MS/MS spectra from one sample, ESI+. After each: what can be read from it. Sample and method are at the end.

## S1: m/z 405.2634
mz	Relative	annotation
243.138	39.6	C16H19O2+
271.169	19.9	C18H23O2+
335.238	31.0
351.232	20.1	C24H31O2+
353.248	89.4
369.243	22.6	C24H33O3+
371.259	49.7
387.253	100.0	C24H35O4+
388.257	27.9
405.262	49.2	C24H37O5+ precursor
-> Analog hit: 3-alpha-7-beta-12-keto | CC(CCC(=O)O)C1CCC2C3C(O)CC4CC(O)CCC4(C)C3CC(=O)C12C | [M+H]+ | delta -2.0157 | -H2. So [M+H]+ of C24H36O5. Treat the relationship as a lead only. It comes off at 4.0 min.

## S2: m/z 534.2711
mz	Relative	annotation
81.034	37.4	C5H5O+
95.049	100.0	C6H7O+
173.096	24.1	C12H13O+
177.091	32.7	C11H13O2+
185.097	84.5	C13H13O+
187.112	23.3	C13H15O+
199.112	38.3	C14H15O+
245.117	72.1	C15H17O3+
379.190	24.9
439.212	23.9	C26H31O6+
-> C28H40NO9+; most likely C28H36O9 as [M+NH4]+. No structure assigned. Confidence 0.92. It comes off at 4.0 min.

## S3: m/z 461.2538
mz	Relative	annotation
81.034	100.0	C5H5O+
123.044	42.6	C7H7O2+
157.101	43.2	C12H13+
171.117	66.0	C13H15+
187.148	38.2	C14H19+
197.133	43.6	C15H17+
243.138	38.2	C16H19O2+
273.185	60.3	C18H25O2+
303.159	70.7	C18H23O4+
355.227	62.6	C23H31O3+
-> C26H37O7+; most likely C26H36O7 as [M+H]+. No structure assigned. Confidence 0.93. It comes off at 4.0 min.

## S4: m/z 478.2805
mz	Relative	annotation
81.034	68.5	C5H5O+
157.102	28.9	C12H13+
171.117	43.4	C13H15+
187.149	28.4	C14H19+
243.138	29.3	C16H19O2+
257.154	27.2	C17H21O2+
273.185	46.4	C18H25O2+
303.160	61.1	C18H23O4+
355.227	100.0	C23H31O3+
425.233	34.9	C26H33O5+
-> Ion formula C26H40NO7+; adduct and structure open. Confidence 0.96. It comes off at 4.0 min.

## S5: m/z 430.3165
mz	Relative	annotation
60.081	21.7	C3H10N+
67.055	15.8	C5H7+
81.070	19.8	C6H9+
85.029	31.0	C4H5O2+
95.086	20.8	C7H11+
109.101	21.6	C8H13+
121.101	31.8	C9H13+
135.117	25.9	C10H15+
191.180	17.8	C14H23+
430.317	100.0	C23H44NO6+ precursor
-> acylcarnitine; CAR 16:1;O2; C23H43NO6; [M+H]+. It comes off at 4.1 min.

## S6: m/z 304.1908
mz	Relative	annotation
69.070	3.7	C5H9+
81.070	4.7	C6H9+
86.097	47.8	C5H12N+
87.100	3.0
112.076	9.1	C6H10NO+
123.044	30.9	C7H7O2+
180.102	4.6	C10H14NO2+
182.154	5.6	C11H20NO+
201.092	3.6	C13H13O2+
304.191	100.0	C18H26NO3+ precursor
-> Ion formula C18H26NO3+; adduct and structure open. Confidence 1.00. It comes off at 4.1 min.

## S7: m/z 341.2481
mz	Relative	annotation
81.070	13.3	C6H9+
93.070	23.4	C7H9+
95.086	18.7	C7H11+
197.133	23.9	C15H17+
223.149	19.5	C17H19+
263.180	32.8	C20H23+
305.226	39.3	C23H29+
323.237	68.6	C23H31O+
324.241	17.5
341.248	100.0	C23H33O2+ precursor
-> Ion formula C23H33O2+; adduct and structure open. Confidence 0.98. It comes off at 4.1 min.

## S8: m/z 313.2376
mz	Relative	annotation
67.055	87.8	C5H7+
81.070	90.1	C6H9+
85.101	64.5	C6H13+
95.086	95.5	C7H11+
109.101	100.0	C8H13+
113.096	67.3	C7H13O+
173.118	49.1	C9H17O3+
277.217	79.3	C18H29O2+
279.232	88.8
295.227	53.1	C18H31O3+
-> Ion formula C18H33O4+; adduct and structure open. Confidence 1.00. It comes off at 4.1 min.

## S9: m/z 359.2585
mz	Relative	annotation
93.070	24.3	C7H9+
95.086	24.2	C7H11+
197.133	29.6	C15H17+
223.148	24.5
263.180	39.2	C20H23+
305.227	34.7	C23H29+
323.237	61.9	C23H31O+
341.248	100.0	C23H33O2+
342.251	25.9
359.258	21.7	C23H35O3+ precursor
-> Ion formula C23H35O3+; adduct and structure open. Confidence 1.00. It comes off at 4.1 min.

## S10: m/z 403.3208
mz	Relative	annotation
81.070	29.9	C6H9+
95.086	37.5	C7H11+
107.086	27.3	C8H11+
129.091	38.7	C7H13O2+
145.102	42.6	C11H13+
147.117	26.1	C11H15+
159.117	30.8	C12H15+
253.195	33.3
385.311	100.0	C26H41O2+
386.314	35.6
-> Ion formula C26H43O3+; adduct and structure open. Class: Steroids and steroid derivatives. Confidence 1.00. It comes off at 4.1 min.

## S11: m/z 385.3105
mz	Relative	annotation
81.070	35.0	C6H9+
95.086	59.3	C7H11+
107.086	34.4	C8H11+
109.101	36.6	C8H13+
129.091	37.9	C7H13O2+
145.102	41.7	C11H13+
159.117	38.4	C12H15+
350.308	34.6
367.332	50.3
385.310	100.0	C26H41O2+ precursor
-> Ion formula C26H41O2+; adduct and structure open. Class: Steroids and steroid derivatives. Confidence 1.00. It comes off at 4.1 min.

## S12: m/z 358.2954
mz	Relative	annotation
62.061	100.0	C2H8NO+
67.055	6.0	C5H7+
81.070	12.8	C6H9+
85.101	5.3	C6H13+
95.086	13.0	C7H11+
322.274	63.8	C20H36NO2+
323.237	9.4
323.278	14.7
340.285	13.3	C20H38NO3+
341.248	13.2
-> Ion formula C20H40NO4+; adduct and structure open. Class: Organonitrogen compounds. Confidence 0.99. It comes off at 4.2 min.

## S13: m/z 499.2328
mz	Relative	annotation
81.034	25.2	C5H5O+
95.049	100.0	C6H7O+
135.117	21.1	C10H15+
147.081	21.1	C10H11O+
173.097	24.9	C12H13O+
185.097	43.7	C13H13O+
245.117	22.3	C15H17O3+
379.191	34.7	C24H27O4+
397.201	25.4	C24H29O5+
453.259	22.2
-> Ion formula C28H35O8+; adduct and structure open. Confidence 0.99. It comes off at 4.2 min.

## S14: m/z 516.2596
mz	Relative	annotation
95.049	100.0	C6H7O+
185.097	50.3	C13H13O+
199.112	27.0	C14H15O+
245.118	26.3	C15H17O3+
351.196	27.7	C23H27O3+
361.180	24.0
379.191	47.4	C24H27O4+
397.201	52.1	C24H29O5+
439.212	26.0	C26H31O6+
499.233	36.1	C28H35O8+
-> C28H38NO8+; most likely C28H34O8 as [M+NH4]+. No structure assigned. Confidence 0.99. It comes off at 4.2 min.
Possible structures for C28H34O8 [M+NH4]+ (probability): CCCC#Cc1occc1C1CC2(C)C(CCC3(C)C(C(=O)OC)CC(OC(C)=O)C(=O)C32)C(=O)O1 (0.05); CC(=O)OC1C2CC3C4=CC(=O)OC(c5ccoc5)C4(C)CCC3C(C)(C2=O)C(CC(=O)O)C1(C)C (in silico) (0.05); Epoxygedunin, CC(=O)OC1CC2C(C)(C)C(=O)C3OC3C2(C)C2CCC3(C)C(c4ccoc4)OC(=O)C4OC43C12C (0.04); not listed (0.86)

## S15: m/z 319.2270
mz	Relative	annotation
93.070	24.9	C7H9+
95.086	26.9	C7H11+
107.086	26.4	C8H11+
133.102	25.4	C10H13+
145.101	23.6	C11H13+
163.112	28.3	C11H15O+
165.091	40.6
283.206	24.0	C20H27O+
301.216	100.0	C20H29O2+
302.220	25.4
-> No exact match. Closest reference: FA 18:2;O3 ([M+H-2H2O]+ 293.2111), shifted by +26.0157 (+C2H2). Ion formula C20H31O3+. The link is tentative. It comes off at 4.3 min.

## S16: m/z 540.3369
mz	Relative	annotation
104.053	26.2	C4H10NS+
107.086	16.0	C8H11+
132.102	29.3	C6H14NO2+
133.032	22.8	C5H9O2S+
150.059	100.0	C5H12NO2S+
209.133	27.0	C16H17+
227.143	19.7	C16H19O+
319.242	24.4
337.253	41.8
486.304	18.7	C29H44NO3S+
-> C29H50NO6S+; most likely C29H49NO6S as [M+H]+. No structure assigned. Class: Steroids and steroid derivatives. Confidence 0.90. It comes off at 4.3 min.

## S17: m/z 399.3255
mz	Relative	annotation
81.070	43.5	C6H9+
95.086	43.5	C7H11+
109.101	67.2	C8H13+
159.117	33.5	C12H15+
213.164	32.6	C16H21+
281.226	44.3	C21H29+
325.253	53.9	C23H33O+
363.305	42.8	C27H39+
381.315	100.0	C27H41O+
399.326	59.4	C27H43O2+ precursor
-> Ion formula C27H43O2+; adduct and structure open. Class: Steroids and steroid derivatives. Confidence 0.97. It comes off at 4.4 min.

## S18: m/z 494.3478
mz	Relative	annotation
81.070	35.3	C6H9+
102.055	27.4	C4H8NO2+
107.086	52.0	C8H11+
109.101	28.5	C8H13+
120.066	100.0	C4H10NO3+
255.210	33.0	C19H27+
325.253	31.1
339.269	39.5
425.306	29.6
458.329	35.7	C28H44NO4+
-> C28H48NO6+; most likely C28H47NO6 as [M+H]+. No structure assigned. Class: Steroids and steroid derivatives. Confidence 0.92. It comes off at 4.4 min.

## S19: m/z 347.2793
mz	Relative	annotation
67.055	56.2	C5H7+
81.070	93.7	C6H9+
95.086	93.1	C7H11+
109.101	74.4	C8H13+
113.060	45.0	C6H9O2+
121.101	45.5	C9H13+
135.117	34.9	C10H15+
277.216	64.9	C18H29O2+
279.232	100.0	C18H31O2+
295.227	40.4	C18H31O3+
-> C19H39O5+; most likely C19H38O5 as [M+H]+. No structure assigned. Class: Fatty Acyls. Confidence 0.95. It comes off at 4.4 min.
Possible structures for C19H38O5 [M+H]+ (probability): methyl 9,10,18-trihydroxyoctadecanoate, COC(=O)CCCCCCCC(O)C(O)CCCCCCCCO (0.04); 9,18-dihydroxy-10-methoxyoctadecanoic acid, COC(CCCCCCCCO)C(O)CCCCCCCC(=O)O (0.04); 10,18-dihydroxy-9-methoxyoctadecanoic acid, COC(CCCCCCCC(=O)O)C(O)CCCCCCCCO (0.04); not listed (0.88)

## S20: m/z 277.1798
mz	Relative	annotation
67.055	16.8	C5H7+
81.070	37.5	C6H9+
93.070	20.4	C7H9+
95.086	25.3	C7H11+
107.086	20.1	C8H11+
109.101	15.4	C8H13+
121.101	21.7	C9H13+
135.117	20.7	C10H15+
137.060	100.0	C8H9O2+
145.102	12.2	C11H13+
-> Ion formula C17H25O3+; adduct and structure open. May be an in-source fragment. Confidence 1.00. It comes off at 4.4 min.

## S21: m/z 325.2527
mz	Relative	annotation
81.070	14.8	C6H9+
93.070	14.0	C7H9+
95.086	19.3	C7H11+
107.086	21.2	C8H11+
199.149	28.5	C15H19+
213.164	18.3	C16H21+
281.226	34.5	C21H29+
307.242	58.3	C23H31+
308.246	14.3
325.253	100.0	C23H33O+ precursor
-> Ion formula C23H33O+; adduct and structure open. Confidence 0.95. Co-elutes with S17, which gives this ion as a fragment: possibly formed in the source. It comes off at 4.4 min.

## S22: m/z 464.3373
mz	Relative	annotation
90.055	100.0	C3H8NO2+
107.086	10.9	C8H11+
135.117	12.2	C10H15+
147.117	10.0	C11H15+
172.097	18.5	C8H14NO3+
215.180	13.8	C16H23+
321.258	15.9	C24H33+
339.269	20.2	C24H35O+
428.316	97.5	C27H42NO3+
429.320	29.3
-> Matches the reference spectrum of Ala-DCA. Formula C27H45NO5, ion [M+H]+, structure CC(NC(=O)CCC(C)C1CCC2C3CCC4CC(O)CCC4(C)C3CC(O)C12C)C(=O)O. The spectrum does not separate it from Alanine conjugated chenodeoxycholic acid (CC(NC(=O)CCC(C)C1CCC2C3C(O)CC4CC(O)CCC4(C)C3CCC12C)C(=O)O). It comes off at 4.4 min.

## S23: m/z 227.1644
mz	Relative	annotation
67.055	56.7	C5H7+
81.070	100.0	C6H9+
83.086	31.5	C6H11+
93.070	58.3	C7H9+
95.086	51.0	C7H11+
100.112	51.1
107.086	34.8	C8H11+
133.102	37.5	C10H13+
149.133	58.2	C11H17+
159.117	37.0	C12H15+
-> Ion formula C13H23O3+; adduct and structure open. Class: Fatty Acyls. Confidence 1.00. It comes off at 4.4 min.

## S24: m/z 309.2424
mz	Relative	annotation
67.055	60.9	C5H7+
71.086	92.7	C5H11+
81.070	50.4	C6H9+
93.070	61.0	C7H9+
95.086	42.1	C7H11+
99.081	69.5	C6H11O+
107.086	52.2	C8H11+
125.096	41.0	C8H13O+
135.117	45.8	C10H15+
277.216	100.0	C18H29O2+
-> Ion formula C19H33O3+; adduct and structure open. Class: Fatty Acyls. Confidence 1.00. It comes off at 4.4 min.

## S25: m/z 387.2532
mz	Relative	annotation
81.070	15.4	C6H9+
85.029	16.5	C4H5O2+
95.086	16.4	C7H11+
107.086	13.8	C8H11+
243.139	12.8	C16H19O2+
341.248	16.4	C23H33O2+
351.232	16.0	C24H31O2+
369.243	100.0	C24H33O3+
370.246	30.4
387.253	27.2	C24H35O4+ precursor
-> Ion formula C24H35O4+; adduct and structure open. Class: Steroids and steroid derivatives. Confidence 0.99. It comes off at 4.4 min.

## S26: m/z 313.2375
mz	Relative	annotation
67.055	54.9	C5H7+
81.070	94.8	C6H9+
93.070	49.5	C7H9+
95.086	100.0	C7H11+
107.086	45.6	C8H11+
109.101	59.9	C8H13+
112.076	45.2
121.101	65.3	C9H13+
229.086	77.3
277.217	100.0	C18H29O2+
-> Ion formula C18H33O4+; adduct and structure open. Confidence 1.00. It comes off at 4.5 min.

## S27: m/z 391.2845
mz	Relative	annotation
149.024	100.0	C8H5O3+
159.117	15.5	C12H15+
161.133	16.5	C12H17+
309.258	19.0	C23H33+
327.268	23.1	C23H35O+
337.253	21.2	C24H33O+
355.263	58.8	C24H35O2+
356.267	17.3
356.295	19.7
373.274	21.6	C24H37O3+
-> Ion formula C24H39O4+; adduct and structure open. Class: Steroids and steroid derivatives. Confidence 1.00. It comes off at 4.5 min.

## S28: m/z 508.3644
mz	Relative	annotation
76.040	27.6
97.101	30.0
145.102	39.7	C11H13+
159.117	37.3	C12H15+
227.180	27.8	C17H23+
241.195	29.5	C18H25+
253.195	52.5	C19H25+
379.300	65.3	C27H39O+
454.332	100.0	C29H44NO3+
455.335	37.2
-> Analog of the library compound (CC(CCCNCC(=O)O)C1CCC2C3C(O)CC4CC(O)CCC4(C)C3CC(O)C12C); mass difference +56.0262, +C3H4O. So [M+H]+ of C29H49NO6. The scaffold is a hypothesis. It comes off at 4.5 min.

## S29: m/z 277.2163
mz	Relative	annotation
67.055	30.2	C5H7+
79.054	30.7	C6H7+
81.070	42.1	C6H9+
93.070	56.0	C7H9+
95.086	43.5	C7H11+
107.086	41.3	C8H11+
121.101	54.0	C9H13+
135.117	51.5	C10H15+
149.133	32.4	C11H17+
277.216	100.0	C18H29O2+ precursor
-> Ion formula C18H29O2+; adduct and structure open. Confidence 1.00. Possibly an in-source product of S26. It comes off at 4.5 min.

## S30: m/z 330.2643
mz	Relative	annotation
67.055	33.7	C5H7+
69.070	22.8	C5H9+
81.070	50.3	C6H9+
93.070	37.4	C7H9+
95.086	68.8	C7H11+
107.086	38.3	C8H11+
109.101	30.9	C8H13+
121.101	40.5	C9H13+
135.117	42.5	C10H15+
277.216	100.0	C18H29O2+
-> C18H36NO4+; most likely C18H32O4 as [M+NH4]+. No structure assigned. Confidence 0.96. It comes off at 4.5 min.

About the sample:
Sample origin: Homo sapiens
Acquired on: Q Exactive
Preparation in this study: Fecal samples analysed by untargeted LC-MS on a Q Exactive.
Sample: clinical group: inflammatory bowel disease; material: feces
Data set: IBD Stool Samples Metabolomics
